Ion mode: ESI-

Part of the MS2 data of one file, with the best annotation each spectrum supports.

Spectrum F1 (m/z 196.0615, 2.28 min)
strong (>30%): 196.0616 [C9H10NO4- precursor] 152.0718 [C8H10NO2- (loss of CO2)]
medium (5-30%): 152.0354 [C7H6NO3- (loss of C2H4O)] 134.0612 [C8H8NO- (loss of CH2O3)] 124.0769 [C7H10NO- (loss of C2O3)] 80.9653
ID: Likely formula C9H11NO4 ([M-H]-, ion C9H10NO4-). Estimated probability 0.93.

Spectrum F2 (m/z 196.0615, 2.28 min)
strong (>30%): 196.0614 [C9H10NO4- precursor] 152.0715 [C8H10NO2- (loss of CO2)] 152.0353 [C7H6NO3- (loss of C2H4O)] 134.0612 [C8H8NO- (loss of CH2O3)] 108.0456 [C6H6NO- (loss of C3H4O3)] 80.9652
ID: Likely formula C9H11NO4 ([M-H]-, ion C9H10NO4-). Estimated probability 0.99.

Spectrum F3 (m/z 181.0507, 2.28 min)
strong (>30%): 101.0245 [C4H5O3- (loss of C5H4O)] 89.0245 [C3H5O3- (loss of C6H4O)] 71.0139 [C3H3O2- (loss of C6H6O2)] 59.0139 [C2H3O2- (loss of C7H6O2)]
medium (5-30%): 181.0508 [C9H9O4- precursor] 163.0610 163.0401 [C9H7O3- (loss of H2O)] 137.0246 [C7H5O3- (loss of C2H4O)] 135.0452 [C8H7O2- (loss of CH2O2)] 119.0351 113.0244 [C5H5O3- (loss of C4H4O)] 93.0346 [C6H5O- (loss of C3H4O3)] 85.0295 [C4H5O2- (loss of C5H4O2)] 83.0140 [C4H3O2- (loss of C5H6O2)] 73.0296 [C3H5O2- (loss of C6H4O2)] 72.9932 [C2HO3- (loss of C7H8O)] 55.0190 [C3H3O- (loss of C6H6O3)] 44.9982 [CHO2- (loss of C8H8O2)]
ID: The ion is C9H9O4-. Estimated probability 1.00.

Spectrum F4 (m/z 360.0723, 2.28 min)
strong (>30%): 360.0723 [C17H14NO8- precursor] 343.0461 [C17H11O8- (loss of NH3)] 177.0195 [C9H5O4- (loss of C8H9NO4)] 165.0195 [C8H5O4- (loss of C9H9NO4)] 121.0297 [C7H5O2-]
medium (5-30%): 298.0725 [C16H12NO5- (loss of CH2O3)] 297.0645 [C16H11NO5-•] 182.0461 [C8H8NO4- (loss of C9H6O4)]
ID: Ion formula probably C17H14NO8-. Estimated probability 0.90.

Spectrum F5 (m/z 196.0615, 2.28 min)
strong (>30%): 196.0614 [C9H10NO4- precursor] 152.0717 [C8H10NO2- (loss of CO2)] 125.0245 [C6H5O3- (loss of C3H5NO)] 113.0245 [C5H5O3- (loss of C4H5NO)] 81.0346 [C5H5O- (loss of C4H5NO3)]
medium (5-30%): 152.0355 [C7H6NO3- (loss of C2H4O)] 134.0611 [C8H8NO- (loss of CH2O3)] 124.0768 [C7H10NO- (loss of C2O3)]
ID: Likely formula C9H11NO4 ([M-H]-, ion C9H10NO4-). Estimated probability 0.95.

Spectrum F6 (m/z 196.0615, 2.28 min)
strong (>30%): 196.0611 [C9H10NO4- precursor] 152.0715 [C8H10NO2- (loss of CO2)] 152.0354 [C7H6NO3- (loss of C2H4O)] 134.0613 [C8H8NO- (loss of CH2O3)] 108.0456 [C6H6NO- (loss of C3H4O3)]
ID: Likely formula C9H11NO4 ([M-H]-, ion C9H10NO4-). Estimated probability 0.99.

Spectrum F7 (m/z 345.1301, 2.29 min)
strong (>30%): 345.1302 [C14H21N2O8- precursor] 301.1407 [C13H21N2O6- (loss of CO2)] 257.1145 [C11H17N2O5- (loss of C3H4O3)]
medium (5-30%): 213.0882 [C9H13N2O4- (loss of C5H8O4)] 202.0788 118.0510 [C4H8NO3-] 74.0248 [C2H4NO2-]
ID: Ion formula probably C14H21N2O8-. Class: Carboxylic acids and derivatives. Estimated probability 0.83.

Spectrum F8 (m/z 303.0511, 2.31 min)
strong (>30%): 303.0509 [C15H11O7- precursor] 259.0614 [C14H11O5- (loss of CO2)] 241.0508 [C14H9O4- (loss of CH2O3)] 193.0143 [C9H5O5- (loss of C6H6O2)] 109.0296 [C6H5O2- (loss of C9H6O5)]
medium (5-30%): 215.0714 [C13H11O3- (loss of C2O4)] 202.0788 135.0088
ID: The ion is C15H11O7-. Estimated probability 1.00.
